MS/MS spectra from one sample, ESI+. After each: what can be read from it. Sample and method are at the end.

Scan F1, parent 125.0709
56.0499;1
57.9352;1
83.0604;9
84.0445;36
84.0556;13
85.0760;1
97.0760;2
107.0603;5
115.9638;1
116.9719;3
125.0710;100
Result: The ion is C6H9N2O+. Likely class: Diazines. Retention 706 s.
Annotated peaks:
  m/z 125.0710 precursor
  m/z 107.0603 C6H7N2+ (loss of H2O)
  m/z 97.0760 C5H9N2+ (loss of CO)
  m/z 84.0445 C4H6NO+ (loss of C2H3N)
  m/z 83.0604 C4H7N2+ (loss of C2H2O)

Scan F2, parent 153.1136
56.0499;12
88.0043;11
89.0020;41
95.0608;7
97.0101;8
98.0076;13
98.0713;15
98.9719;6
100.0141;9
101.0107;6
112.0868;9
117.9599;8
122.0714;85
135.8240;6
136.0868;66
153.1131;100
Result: Ion C7H13N4+, likely [M+H]+ of C7H12N4; structure open. Retention 595 s.
Annotated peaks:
  m/z 153.1131 precursor
  m/z 136.0868 C7H10N3+ (loss of NH3)
  m/z 122.0714 C6H8N3+ (loss of CH5N)
  m/z 112.0868 C5H10N3+ (loss of C2H3N)
  m/z 98.0713 C4H8N3+ (loss of C3H5N)
  m/z 95.0608 C5H7N2+ (loss of C2H6N2)
  m/z 56.0499 C3H6N+ (loss of C4H7N3)

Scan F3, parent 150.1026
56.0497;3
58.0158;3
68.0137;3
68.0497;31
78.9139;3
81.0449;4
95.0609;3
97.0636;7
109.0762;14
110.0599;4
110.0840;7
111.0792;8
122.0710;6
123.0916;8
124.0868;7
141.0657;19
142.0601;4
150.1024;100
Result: The ion is C8H12N3+. Retention 703 s.
Annotated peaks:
  m/z 150.1024 precursor
  m/z 124.0868 C6H10N3+ (loss of C2H2)
  m/z 123.0916 C7H11N2+ (loss of HCN)
  m/z 122.0710 C6H8N3+ (loss of C2H4)
  m/z 109.0762 C6H9N2+ (loss of C2H3N)
  m/z 95.0609 C5H7N2+ (loss of C3H5N)
  m/z 81.0449 C4H5N2+ (loss of C4H7N)
  m/z 68.0497 C4H6N+ (loss of C4H6N2)
  m/z 56.0497 C3H6N+ (loss of C5H6N2)

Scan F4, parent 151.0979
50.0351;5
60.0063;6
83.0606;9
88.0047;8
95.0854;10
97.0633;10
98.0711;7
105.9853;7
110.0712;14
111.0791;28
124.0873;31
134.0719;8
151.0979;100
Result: The ion is C7H11N4+. Retention 464 s.
Annotated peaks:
  m/z 151.0979 precursor
  m/z 134.0719 C7H8N3+ (loss of NH3)
  m/z 124.0873 C6H10N3+ (loss of HCN)
  m/z 110.0712 C5H8N3+ (loss of C2H3N)
  m/z 98.0711 C4H8N3+ (loss of C3H3N)
  m/z 83.0606 C4H7N2+ (loss of C3H4N2)

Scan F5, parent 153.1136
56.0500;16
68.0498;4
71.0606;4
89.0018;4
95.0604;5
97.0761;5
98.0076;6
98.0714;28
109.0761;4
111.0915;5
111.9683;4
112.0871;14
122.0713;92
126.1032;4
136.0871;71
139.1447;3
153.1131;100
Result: Ion C7H13N4+, likely [M+H]+ of C7H12N4; structure open. Retention 561 s.
Annotated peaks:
  m/z 153.1131 precursor
  m/z 136.0871 C7H10N3+ (loss of NH3)
  m/z 126.1032 C6H12N3+ (loss of HCN)
  m/z 122.0713 C6H8N3+ (loss of CH5N)
  m/z 112.0871 C5H10N3+ (loss of C2H3N)
  m/z 111.0915 C6H11N2+ (loss of CH2N2)
  m/z 109.0761 C6H9N2+ (loss of CH4N2)
  m/z 98.0714 C4H8N3+ (loss of C3H5N)
  m/z 97.0761 C5H9N2+ (loss of C2H4N2)
  m/z 95.0604 C5H7N2+ (loss of C2H6N2)
  m/z 71.0606 C3H7N2+ (loss of C4H6N2)
  m/z 56.0500 C3H6N+ (loss of C4H7N3)

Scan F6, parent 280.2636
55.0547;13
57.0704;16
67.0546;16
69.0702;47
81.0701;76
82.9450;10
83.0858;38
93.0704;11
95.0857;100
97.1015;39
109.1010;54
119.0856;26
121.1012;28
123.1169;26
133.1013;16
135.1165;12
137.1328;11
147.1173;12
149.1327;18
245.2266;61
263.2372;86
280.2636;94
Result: The ion is C18H34NO+. Likely class: Fatty Acyls. Retention 436 s.
Annotated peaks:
  m/z 280.2636 precursor
  m/z 263.2372 C18H31O+ (loss of NH3)
  m/z 245.2266 C18H29+ (loss of H2O + NH3)
  m/z 149.1327 C11H17+
  m/z 147.1173 C11H15+
  m/z 137.1328 C10H17+
  m/z 135.1165 C10H15+
  m/z 133.1013 C10H13+
  m/z 123.1169 C9H15+
  m/z 121.1012 C9H13+
  m/z 119.0856 C9H11+
  m/z 109.1010 C8H13+
  m/z 97.1015 C7H13+
  m/z 95.0857 C7H11+
  m/z 93.0704 C7H9+
  m/z 83.0858 C6H11+
  m/z 81.0701 C6H9+
  m/z 69.0702 C5H9+
  m/z 67.0546 C5H7+
  m/z 57.0704 C4H9+
  m/z 55.0547 C4H7+

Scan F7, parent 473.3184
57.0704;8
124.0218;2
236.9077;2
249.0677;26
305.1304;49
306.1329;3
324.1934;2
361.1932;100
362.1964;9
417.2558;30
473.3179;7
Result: Ion C29H46O3P+, likely [M+H]+ of C29H45O3P; structure open. Likely class: Benzene and substituted derivatives. Retention 545 s.
Candidates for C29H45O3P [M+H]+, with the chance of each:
  CC(C)(C)c1ccc(OP(C)(=O)Oc2ccc(C(C)(C)C)cc2C(C)(C)C)c(C(C)(C)C)c1: 25%
  bis(2,4-ditert-butylphenyl) methyl phosphite, COP(Oc1ccc(C(C)(C)C)cc1C(C)(C)C)Oc1ccc(C(C)(C)C)cc1C(C)(C)C: 14%
  Cc1cc(C(C)(C)C)c(OP(O)Oc2ccc(C(C)(C)C)cc2C(C)(C)C)c(C(C)(C)C)c1: 11%
  not listed: 50%
Annotated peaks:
  m/z 473.3179 precursor
  m/z 417.2558 C25H38O3P+ (loss of C4H8)
  m/z 361.1932 C21H30O3P+
  m/z 305.1304 C17H22O3P+
  m/z 249.0677 C13H14O3P+
  m/z 57.0704 C4H9+

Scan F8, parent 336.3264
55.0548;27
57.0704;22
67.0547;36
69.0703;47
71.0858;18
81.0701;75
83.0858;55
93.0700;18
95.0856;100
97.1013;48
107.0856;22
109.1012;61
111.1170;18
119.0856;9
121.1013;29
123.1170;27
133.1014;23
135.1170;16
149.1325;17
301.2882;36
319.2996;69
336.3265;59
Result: The ion is C22H42NO+. Retention 461 s.
Annotated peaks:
  m/z 336.3265 precursor
  m/z 319.2996 C22H39O+ (loss of NH3)
  m/z 301.2882 C22H37+ (loss of H2O + NH3)
  m/z 149.1325 C11H17+
  m/z 135.1170 C10H15+
  m/z 133.1014 C10H13+
  m/z 123.1170 C9H15+
  m/z 121.1013 C9H13+
  m/z 119.0856 C9H11+
  m/z 111.1170 C8H15+
  m/z 109.1012 C8H13+
  m/z 107.0856 C8H11+
  m/z 97.1013 C7H13+
  m/z 95.0856 C7H11+
  m/z 93.0700 C7H9+
  m/z 83.0858 C6H11+
  m/z 81.0701 C6H9+
  m/z 71.0858 C5H11+
  m/z 69.0703 C5H9+
  m/z 67.0547 C5H7+
  m/z 57.0704 C4H9+
  m/z 55.0548 C4H7+

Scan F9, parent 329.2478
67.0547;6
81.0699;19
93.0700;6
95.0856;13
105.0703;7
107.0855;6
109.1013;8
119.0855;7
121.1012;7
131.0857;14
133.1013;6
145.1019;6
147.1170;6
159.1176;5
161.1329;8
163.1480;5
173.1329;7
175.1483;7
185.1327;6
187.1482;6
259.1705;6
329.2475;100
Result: The ion is C22H33O2+. Likely class: Fatty Acyls. Retention 465 s.
Annotated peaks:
  m/z 329.2475 precursor
  m/z 187.1482 C14H19+
  m/z 185.1327 C14H17+
  m/z 175.1483 C13H19+
  m/z 173.1329 C13H17+
  m/z 163.1480 C12H19+
  m/z 161.1329 C12H17+
  m/z 159.1176 C12H15+
  m/z 147.1170 C11H15+
  m/z 145.1019 C11H13+
  m/z 133.1013 C10H13+
  m/z 131.0857 C10H11+
  m/z 121.1012 C9H13+
  m/z 119.0855 C9H11+
  m/z 109.1013 C8H13+
  m/z 107.0855 C8H11+
  m/z 105.0703 C8H9+
  m/z 95.0856 C7H11+
  m/z 93.0700 C7H9+
  m/z 81.0699 C6H9+
  m/z 67.0547 C5H7+

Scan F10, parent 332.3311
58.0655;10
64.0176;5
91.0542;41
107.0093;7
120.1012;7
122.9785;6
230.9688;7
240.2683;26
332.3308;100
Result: Benzyl-dimethyl-tetradecylammonium, CCCCCCCCCCCCCC[N+](C)(C)Cc1ccccc1 or a close isomer (C23H42N, [M]+). Likely class: Benzene and substituted derivatives. Retention 415 s.
Candidates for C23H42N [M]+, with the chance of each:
  Benzyl-dimethyl-tetradecylammonium, CCCCCCCCCCCCCC[N+](C)(C)Cc1ccccc1: 92%
  not listed: 8%
Annotated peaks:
  m/z 332.3308 precursor
  m/z 240.2683 C16H34N+ (loss of C7H8)
  m/z 91.0542 C7H7+
  m/z 64.0176 C4H2N+
  m/z 58.0655 C3H8N+

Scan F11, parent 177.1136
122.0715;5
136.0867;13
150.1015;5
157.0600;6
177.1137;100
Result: The ion is C9H13N4+. Retention 702 s.
Annotated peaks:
  m/z 177.1137 precursor
  m/z 136.0867 C7H10N3+ (loss of C2H3N)
  m/z 122.0715 C6H8N3+ (loss of C3H5N)

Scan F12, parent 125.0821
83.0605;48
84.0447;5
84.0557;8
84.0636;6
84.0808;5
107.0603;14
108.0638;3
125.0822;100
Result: Ion C5H9N4+, likely [M+H]+ of C5H8N4; structure open. Retention 707 s.
Candidates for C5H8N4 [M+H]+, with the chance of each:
  4,6-dimethyl-1,3,5-triazin-2-amine, Cc1nc(C)nc(N)n1: 22%
  not listed: 78%
Annotated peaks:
  m/z 125.0822 precursor
  m/z 84.0557 C3H6N3+ (loss of C2H3N)
  m/z 83.0605 C4H7N2+ (loss of CH2N2)

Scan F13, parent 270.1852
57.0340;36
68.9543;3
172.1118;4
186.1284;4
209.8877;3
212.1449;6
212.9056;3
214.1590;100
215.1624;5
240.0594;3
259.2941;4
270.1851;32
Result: Ion C18H24NO+, likely [M+H]+ of C18H23NO; structure open. Retention 414 s.
Annotated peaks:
  m/z 270.1851 precursor
  m/z 214.1590 C15H20N+ (loss of C3H4O)
  m/z 186.1284 C13H16N+ (loss of C5H8O)
  m/z 172.1118 C12H14N+ (loss of C6H10O)
  m/z 57.0340 C3H5O+

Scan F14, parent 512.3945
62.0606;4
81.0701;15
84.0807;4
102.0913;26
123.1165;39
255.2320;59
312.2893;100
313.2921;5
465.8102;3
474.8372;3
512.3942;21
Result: Best ion formula, uncertain: C29H54NO6+. Retention 395 s.
Annotated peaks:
  m/z 512.3942 precursor
  m/z 312.2893 C19H38NO2+
  m/z 255.2320 C16H31O2+
  m/z 123.1165 C9H15+
  m/z 102.0913 C5H12NO+
  m/z 81.0701 C6H9+

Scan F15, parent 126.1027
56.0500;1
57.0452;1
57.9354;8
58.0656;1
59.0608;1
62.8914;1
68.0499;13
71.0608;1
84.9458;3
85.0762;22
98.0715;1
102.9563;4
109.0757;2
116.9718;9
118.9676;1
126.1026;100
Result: The ion is C6H12N3+. Retention 603 s.
Annotated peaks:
  m/z 126.1026 precursor
  m/z 109.0757 C6H9N2+ (loss of NH3)
  m/z 98.0715 C4H8N3+ (loss of C2H4)
  m/z 85.0762 C4H9N2+ (loss of C2H3N)
  m/z 71.0608 C3H7N2+ (loss of C3H5N)
  m/z 68.0499 C4H6N+ (loss of C2H6N2)
  m/z 56.0500 C3H6N+ (loss of C3H6N2)

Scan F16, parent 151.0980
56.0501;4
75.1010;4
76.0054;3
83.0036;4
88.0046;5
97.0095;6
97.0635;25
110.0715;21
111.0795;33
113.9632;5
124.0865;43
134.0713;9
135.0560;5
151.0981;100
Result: The ion is C7H11N4+. Retention 495 s.
Annotated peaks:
  m/z 151.0981 precursor
  m/z 134.0713 C7H8N3+ (loss of NH3)
  m/z 124.0865 C6H10N3+ (loss of HCN)
  m/z 110.0715 C5H8N3+ (loss of C2H3N)
  m/z 56.0501 C3H6N+ (loss of C4H5N3)

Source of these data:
Species: Mus musculus
Mass spectrometer: Q Exactive
Study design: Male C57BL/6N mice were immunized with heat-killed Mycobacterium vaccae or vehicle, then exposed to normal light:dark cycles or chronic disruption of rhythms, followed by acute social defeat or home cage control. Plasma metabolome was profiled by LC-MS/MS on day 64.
Latitude and longitude as deposited: 40.10 N, 107.25 W
Strain: C57BL/6N
Social defeat: no (home cage control)
Setting: chronic disruption of rhythms
Material: blood plasma
Time: day 64
Method: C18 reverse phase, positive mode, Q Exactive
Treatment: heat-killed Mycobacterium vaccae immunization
Project: ONR Primary - plasma
Repository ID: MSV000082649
